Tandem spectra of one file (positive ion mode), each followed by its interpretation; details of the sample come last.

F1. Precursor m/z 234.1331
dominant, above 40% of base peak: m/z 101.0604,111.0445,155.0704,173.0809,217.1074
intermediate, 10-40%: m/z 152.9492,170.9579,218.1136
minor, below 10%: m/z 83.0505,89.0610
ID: Composition C10H20NO5+; not identified further. RT = 46 s.
Assigned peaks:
83.0505 = C5H7O+ (loss of C5H13NO4)
89.0610 = C4H9O2+ (loss of C6H11NO3)
101.0604 = C5H9O2+ (loss of C5H11NO3)
111.0445 = C6H7O2+ (loss of C4H13NO3)
155.0704 = C8H11O3+ (loss of C2H9NO2)
173.0809 = C8H13O4+ (loss of C2H7NO)
217.1074 = C10H17O5+ (loss of NH3)

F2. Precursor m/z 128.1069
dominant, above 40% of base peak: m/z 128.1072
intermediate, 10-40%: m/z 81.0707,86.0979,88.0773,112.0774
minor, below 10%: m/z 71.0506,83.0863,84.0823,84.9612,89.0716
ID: Ion C7H14NO+, likely [M+H]+ of C7H13NO; structure open. RT = 50 s.
Assigned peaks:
71.0506 = C4H7O+ (loss of C3H7N)
81.0707 = C6H9+ (loss of CH5NO)
83.0863 = C6H11+ (loss of CH3NO)
84.0823 = C5H10N+ (loss of C2H4O)
86.0979 = C5H12N+ (loss of C2H2O)
88.0773 = C4H10NO+ (loss of C3H4)
112.0774 = C6H10NO+ (loss of CH4)
128.1072 = C7H14NO+ (precursor)

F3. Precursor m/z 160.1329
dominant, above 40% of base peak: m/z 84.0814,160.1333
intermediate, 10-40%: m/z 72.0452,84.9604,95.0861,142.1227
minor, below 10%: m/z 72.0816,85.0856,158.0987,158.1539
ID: Composition C8H18NO2+; not identified further. RT = 51 s.
Assigned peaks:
72.0452 = C3H6NO+ (loss of C5H12O)
72.0816 = C4H10N+ (loss of C4H8O2)
84.0814 = C5H10N+ (loss of C3H8O2)
95.0861 = C7H11+ (loss of CH7NO2)
142.1227 = C8H16NO+ (loss of H2O)
160.1333 = C8H18NO2+ (precursor)

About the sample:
Source given for the study: Law enforcement seizures, Powder
Study design: Forty-two seized new psychoactive substance powders were dissolved in methanol and analysed by LC-HRMS to test spectrum-based screening against a crowd-sourced consensus fragment library. Each sample is a different compound, so there are no experimental groups to compare.
Extract: methanol
Material: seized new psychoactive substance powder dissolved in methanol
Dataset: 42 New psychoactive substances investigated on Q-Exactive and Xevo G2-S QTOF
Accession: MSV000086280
